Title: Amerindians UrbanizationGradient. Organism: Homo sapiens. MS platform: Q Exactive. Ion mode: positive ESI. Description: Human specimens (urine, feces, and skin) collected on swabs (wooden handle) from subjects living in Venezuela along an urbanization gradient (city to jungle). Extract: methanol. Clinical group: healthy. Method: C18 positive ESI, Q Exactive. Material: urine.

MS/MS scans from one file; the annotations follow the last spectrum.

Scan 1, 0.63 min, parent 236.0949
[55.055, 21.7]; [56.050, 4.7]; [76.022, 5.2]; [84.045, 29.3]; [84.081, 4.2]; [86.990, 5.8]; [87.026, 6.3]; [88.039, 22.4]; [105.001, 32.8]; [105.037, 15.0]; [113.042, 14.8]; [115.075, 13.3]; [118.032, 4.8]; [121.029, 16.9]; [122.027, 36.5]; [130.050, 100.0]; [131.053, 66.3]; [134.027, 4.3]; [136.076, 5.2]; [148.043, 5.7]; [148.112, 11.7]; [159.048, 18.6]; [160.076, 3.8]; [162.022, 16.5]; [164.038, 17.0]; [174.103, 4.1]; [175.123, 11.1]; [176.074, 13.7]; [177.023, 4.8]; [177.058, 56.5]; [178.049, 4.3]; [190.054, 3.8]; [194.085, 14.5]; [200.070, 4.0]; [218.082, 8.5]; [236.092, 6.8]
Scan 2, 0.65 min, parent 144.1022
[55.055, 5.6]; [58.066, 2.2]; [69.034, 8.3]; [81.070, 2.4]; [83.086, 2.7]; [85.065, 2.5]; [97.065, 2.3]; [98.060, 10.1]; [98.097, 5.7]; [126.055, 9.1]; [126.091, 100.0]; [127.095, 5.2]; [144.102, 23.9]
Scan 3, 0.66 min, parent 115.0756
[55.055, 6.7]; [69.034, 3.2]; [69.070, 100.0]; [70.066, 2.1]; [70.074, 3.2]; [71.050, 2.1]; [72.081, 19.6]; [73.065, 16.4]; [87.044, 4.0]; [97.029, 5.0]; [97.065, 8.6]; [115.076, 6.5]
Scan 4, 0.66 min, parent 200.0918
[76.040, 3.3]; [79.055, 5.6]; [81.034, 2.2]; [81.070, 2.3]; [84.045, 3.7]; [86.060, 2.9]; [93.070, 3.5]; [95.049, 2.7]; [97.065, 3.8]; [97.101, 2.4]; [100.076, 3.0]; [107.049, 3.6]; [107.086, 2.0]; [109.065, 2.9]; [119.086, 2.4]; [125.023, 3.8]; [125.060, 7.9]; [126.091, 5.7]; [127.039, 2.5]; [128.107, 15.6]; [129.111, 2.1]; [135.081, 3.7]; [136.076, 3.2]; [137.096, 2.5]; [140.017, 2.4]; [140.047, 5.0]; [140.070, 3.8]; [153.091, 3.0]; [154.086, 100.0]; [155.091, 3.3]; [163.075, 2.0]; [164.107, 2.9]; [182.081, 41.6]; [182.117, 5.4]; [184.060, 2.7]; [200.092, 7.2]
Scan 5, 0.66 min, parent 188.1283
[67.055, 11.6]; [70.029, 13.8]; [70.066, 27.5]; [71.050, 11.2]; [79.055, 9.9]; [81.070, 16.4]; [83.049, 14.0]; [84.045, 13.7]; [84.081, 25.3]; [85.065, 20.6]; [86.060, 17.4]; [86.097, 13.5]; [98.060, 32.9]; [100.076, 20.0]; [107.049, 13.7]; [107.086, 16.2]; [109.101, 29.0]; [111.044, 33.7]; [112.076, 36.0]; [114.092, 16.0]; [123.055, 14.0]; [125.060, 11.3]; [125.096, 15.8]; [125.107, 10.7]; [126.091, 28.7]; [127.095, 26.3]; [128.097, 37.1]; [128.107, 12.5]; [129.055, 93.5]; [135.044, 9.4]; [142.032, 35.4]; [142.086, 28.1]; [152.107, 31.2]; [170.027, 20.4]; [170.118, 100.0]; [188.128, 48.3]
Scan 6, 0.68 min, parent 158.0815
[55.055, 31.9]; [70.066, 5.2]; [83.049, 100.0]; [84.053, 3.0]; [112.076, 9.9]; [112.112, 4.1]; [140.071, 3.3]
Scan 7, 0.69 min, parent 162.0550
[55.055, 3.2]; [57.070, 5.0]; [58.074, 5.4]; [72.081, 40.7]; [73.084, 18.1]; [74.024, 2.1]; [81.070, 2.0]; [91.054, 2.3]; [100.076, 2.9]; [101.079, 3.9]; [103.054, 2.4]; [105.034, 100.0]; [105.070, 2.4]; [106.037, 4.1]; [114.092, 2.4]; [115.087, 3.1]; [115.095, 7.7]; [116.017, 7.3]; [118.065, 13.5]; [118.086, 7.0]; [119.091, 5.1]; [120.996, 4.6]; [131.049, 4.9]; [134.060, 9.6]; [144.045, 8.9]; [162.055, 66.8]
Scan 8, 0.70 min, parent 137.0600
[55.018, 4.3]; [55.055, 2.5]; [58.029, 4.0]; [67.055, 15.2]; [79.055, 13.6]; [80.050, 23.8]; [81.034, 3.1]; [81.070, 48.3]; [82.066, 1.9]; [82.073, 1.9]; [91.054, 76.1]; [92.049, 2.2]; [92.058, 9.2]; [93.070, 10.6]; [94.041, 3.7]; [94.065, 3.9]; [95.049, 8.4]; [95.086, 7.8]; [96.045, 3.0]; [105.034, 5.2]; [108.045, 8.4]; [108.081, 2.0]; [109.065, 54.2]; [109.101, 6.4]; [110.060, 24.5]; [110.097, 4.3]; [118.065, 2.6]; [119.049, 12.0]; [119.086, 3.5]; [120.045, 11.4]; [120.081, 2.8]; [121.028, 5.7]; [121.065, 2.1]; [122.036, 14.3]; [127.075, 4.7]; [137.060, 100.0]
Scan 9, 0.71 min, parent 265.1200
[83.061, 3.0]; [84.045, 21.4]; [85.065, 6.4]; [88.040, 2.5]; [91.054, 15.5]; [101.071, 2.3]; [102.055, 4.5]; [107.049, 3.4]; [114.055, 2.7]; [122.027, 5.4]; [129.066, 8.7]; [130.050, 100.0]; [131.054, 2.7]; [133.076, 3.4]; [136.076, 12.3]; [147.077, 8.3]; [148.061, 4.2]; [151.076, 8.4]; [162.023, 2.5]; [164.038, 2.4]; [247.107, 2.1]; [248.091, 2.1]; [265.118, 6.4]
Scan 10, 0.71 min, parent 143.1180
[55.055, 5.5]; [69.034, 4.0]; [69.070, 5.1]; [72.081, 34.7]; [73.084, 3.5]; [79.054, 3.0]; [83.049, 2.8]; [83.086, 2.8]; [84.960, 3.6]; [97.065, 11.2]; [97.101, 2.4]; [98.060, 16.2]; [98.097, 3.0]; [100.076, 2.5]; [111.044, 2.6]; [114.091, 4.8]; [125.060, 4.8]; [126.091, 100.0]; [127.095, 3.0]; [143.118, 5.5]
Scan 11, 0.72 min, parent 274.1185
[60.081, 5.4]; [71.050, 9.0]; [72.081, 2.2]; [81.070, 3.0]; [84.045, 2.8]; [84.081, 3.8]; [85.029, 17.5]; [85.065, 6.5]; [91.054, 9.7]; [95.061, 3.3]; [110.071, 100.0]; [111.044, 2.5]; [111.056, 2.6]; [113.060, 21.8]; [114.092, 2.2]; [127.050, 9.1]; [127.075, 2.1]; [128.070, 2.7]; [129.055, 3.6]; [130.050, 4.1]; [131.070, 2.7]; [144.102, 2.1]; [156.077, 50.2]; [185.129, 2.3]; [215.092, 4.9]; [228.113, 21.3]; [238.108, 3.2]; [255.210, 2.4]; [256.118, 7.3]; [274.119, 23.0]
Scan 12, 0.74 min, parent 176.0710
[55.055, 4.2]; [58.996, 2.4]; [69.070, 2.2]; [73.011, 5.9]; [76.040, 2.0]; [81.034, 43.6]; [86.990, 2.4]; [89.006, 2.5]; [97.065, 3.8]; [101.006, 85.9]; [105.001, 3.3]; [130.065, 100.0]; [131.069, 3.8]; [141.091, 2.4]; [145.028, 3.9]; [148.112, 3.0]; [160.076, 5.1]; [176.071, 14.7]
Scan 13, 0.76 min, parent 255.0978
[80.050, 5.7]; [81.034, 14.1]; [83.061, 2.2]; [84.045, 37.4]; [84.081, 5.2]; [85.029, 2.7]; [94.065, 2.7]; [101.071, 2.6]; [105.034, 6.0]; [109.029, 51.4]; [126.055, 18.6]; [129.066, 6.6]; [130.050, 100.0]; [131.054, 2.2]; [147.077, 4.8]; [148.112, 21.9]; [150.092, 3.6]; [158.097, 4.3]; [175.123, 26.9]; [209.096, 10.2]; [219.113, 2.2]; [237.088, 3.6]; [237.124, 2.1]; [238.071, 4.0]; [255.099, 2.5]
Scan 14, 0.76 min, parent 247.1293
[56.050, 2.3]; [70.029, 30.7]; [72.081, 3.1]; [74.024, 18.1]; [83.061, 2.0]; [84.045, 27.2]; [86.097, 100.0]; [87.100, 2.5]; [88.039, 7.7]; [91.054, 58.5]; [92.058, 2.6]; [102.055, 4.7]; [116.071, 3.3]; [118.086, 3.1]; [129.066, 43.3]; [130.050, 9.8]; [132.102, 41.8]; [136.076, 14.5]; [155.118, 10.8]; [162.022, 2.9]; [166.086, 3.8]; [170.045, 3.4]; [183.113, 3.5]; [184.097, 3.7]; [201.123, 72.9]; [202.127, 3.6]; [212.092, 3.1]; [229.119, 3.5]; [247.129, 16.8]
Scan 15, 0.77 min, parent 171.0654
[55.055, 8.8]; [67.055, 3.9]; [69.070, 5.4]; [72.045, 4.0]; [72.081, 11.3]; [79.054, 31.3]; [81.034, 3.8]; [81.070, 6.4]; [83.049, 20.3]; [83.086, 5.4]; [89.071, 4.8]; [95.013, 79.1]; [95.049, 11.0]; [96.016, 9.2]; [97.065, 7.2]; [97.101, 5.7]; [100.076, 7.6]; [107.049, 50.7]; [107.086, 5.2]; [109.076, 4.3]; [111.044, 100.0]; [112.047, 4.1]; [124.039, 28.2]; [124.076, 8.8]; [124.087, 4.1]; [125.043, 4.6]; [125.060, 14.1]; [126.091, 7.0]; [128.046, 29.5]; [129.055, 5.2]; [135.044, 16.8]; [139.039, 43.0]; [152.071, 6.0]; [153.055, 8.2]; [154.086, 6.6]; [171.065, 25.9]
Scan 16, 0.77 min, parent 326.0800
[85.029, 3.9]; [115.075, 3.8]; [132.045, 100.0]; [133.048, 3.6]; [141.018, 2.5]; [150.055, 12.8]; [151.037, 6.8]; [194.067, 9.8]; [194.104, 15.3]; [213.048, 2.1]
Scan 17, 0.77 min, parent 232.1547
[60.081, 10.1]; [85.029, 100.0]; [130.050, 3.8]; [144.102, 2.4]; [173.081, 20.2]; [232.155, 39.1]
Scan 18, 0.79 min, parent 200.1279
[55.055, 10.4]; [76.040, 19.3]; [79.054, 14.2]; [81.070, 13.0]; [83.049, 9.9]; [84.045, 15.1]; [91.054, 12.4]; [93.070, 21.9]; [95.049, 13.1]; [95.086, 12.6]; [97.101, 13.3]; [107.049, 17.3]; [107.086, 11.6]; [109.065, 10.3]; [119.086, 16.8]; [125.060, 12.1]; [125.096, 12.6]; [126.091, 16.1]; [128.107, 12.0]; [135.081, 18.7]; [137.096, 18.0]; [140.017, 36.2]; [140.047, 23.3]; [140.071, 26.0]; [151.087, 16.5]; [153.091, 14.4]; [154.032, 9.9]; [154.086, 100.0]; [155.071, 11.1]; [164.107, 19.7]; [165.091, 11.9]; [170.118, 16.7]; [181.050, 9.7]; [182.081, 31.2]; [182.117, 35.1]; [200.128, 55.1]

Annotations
1 (236.0949): Fragments: 177.058 C7H13O3S+, 131.053 C6H11OS+, 130.050 C5H8NO3+, 122.027 C3H8NO2S+, 105.001 C3H5O2S+, 84.045 C4H6NO+. Likely formula C9H17NO4S ([M+H]+, ion C9H18NO4S+). Class: Carboxylic acids and derivatives. Confidence 0.98.
Candidates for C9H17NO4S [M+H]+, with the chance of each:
2-acetamido-3-(4-hydroxybutan-2-ylsulfanyl)propanoic acid, CC(=O)NC(CSC(C)CCO)C(=O)O, p=0.12
CC(=O)NC(CSCC(C)CO)C(=O)O, p=0.05
other, p=0.83
2 (144.1022): The ion is C7H14NO2+.
3 (115.0756): Fragment formulas: 97.065 C6H9O+, 73.065 C4H9O+, 69.070 C5H9+. Likely formula C6H10O2 ([M+H]+, ion C6H11O2+). Confidence 0.97.
4 (200.0918): The ion is C9H14NO4+.
5 (188.1283): Assigned ions: 170.118 C9H16NO2+, 129.055 C6H9O3+, 112.076 C6H10NO+. The ion is C9H18NO3+. Confidence 0.98.
6 (158.0815): The ion is C7H12NO3+.
7 (162.0550): The ion is C9H8NO2+.
Candidates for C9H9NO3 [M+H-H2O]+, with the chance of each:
Hippuric acid, O=C(O)CNC(=O)c1ccccc1, p=0.11
other, p=0.89
8 (137.0600): Fragments: 109.065 C7H9O+, 91.054 C7H7+. The ion is C8H9O2+. Confidence 1.00.
9 (265.1200): Tentative: Phenylacetylglutamine (C13H16N2O4, [M+H]+), NC(=O)CCC(NC(=O)Cc1ccccc1)C(=O)O, or a close isomer.
10 (143.1180): The ion is C7H15N2O+.
11 (274.1185): [M+H]+ of C14H15N3O3; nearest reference c1(CC(=O)NC(Cc2cnc[nH]2)C(=O)O)ccccc1, or a close isomer.
12 (176.0710): Fragment formulas: 130.065 C9H8N+, 81.034 C5H5O+, 55.055 C4H7+. Likely formula C10H9NO2 ([M+H]+, ion C10H10NO2+). Confidence 0.98.
Candidates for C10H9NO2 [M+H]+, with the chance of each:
Indole-3-acetic acid, O=C(O)Cc1c[nH]c2ccccc12, p=0.37
1H-indol-3-ylmethyl formate, O=COCc1c[nH]c2ccccc12, p=0.04
other, p=0.59
13 (255.0978): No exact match. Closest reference: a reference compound, CC=CC=CC(=O)NC(CCC(N)=O)C(=O)O ([M+H]+ 241.1183), shifted by +13.9793 (+O -H2). (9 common, 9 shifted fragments) So [M+H]+ of C11H14N2O5. The link is tentative.
14 (247.1293): Assigned ions: 201.123 C9H17N2O3+, 86.097 C5H12N+. Likely formula C10H18N2O5 ([M+H]+, ion C10H19N2O5+). Confidence 1.00.
Candidates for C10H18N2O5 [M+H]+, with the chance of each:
Asp-Ile, CCC(C)C(NC(=O)C(N)CC(=O)O)C(=O)O, p=0.07
beta-Asp-Ile, CCC(C)C(NC(=O)CC(N)C(=O)O)C(=O)O, p=0.03
beta-Aspartylleucine, CC(C)CC(NC(=O)CC(N)C(=O)O)C(=O)O, p=0.03
other, p=0.87
15 (171.0654): The ion is C8H11O4+.
16 (326.0800): No confident match or formula.
17 (232.1547): The ion is C11H22NO4+. Class: Fatty Acyls.
18 (200.1279): Main product ions: 182.117 C10H16NO2+, 154.086 C8H12NO2+. The ion is C10H18NO3+. Confidence 0.99.
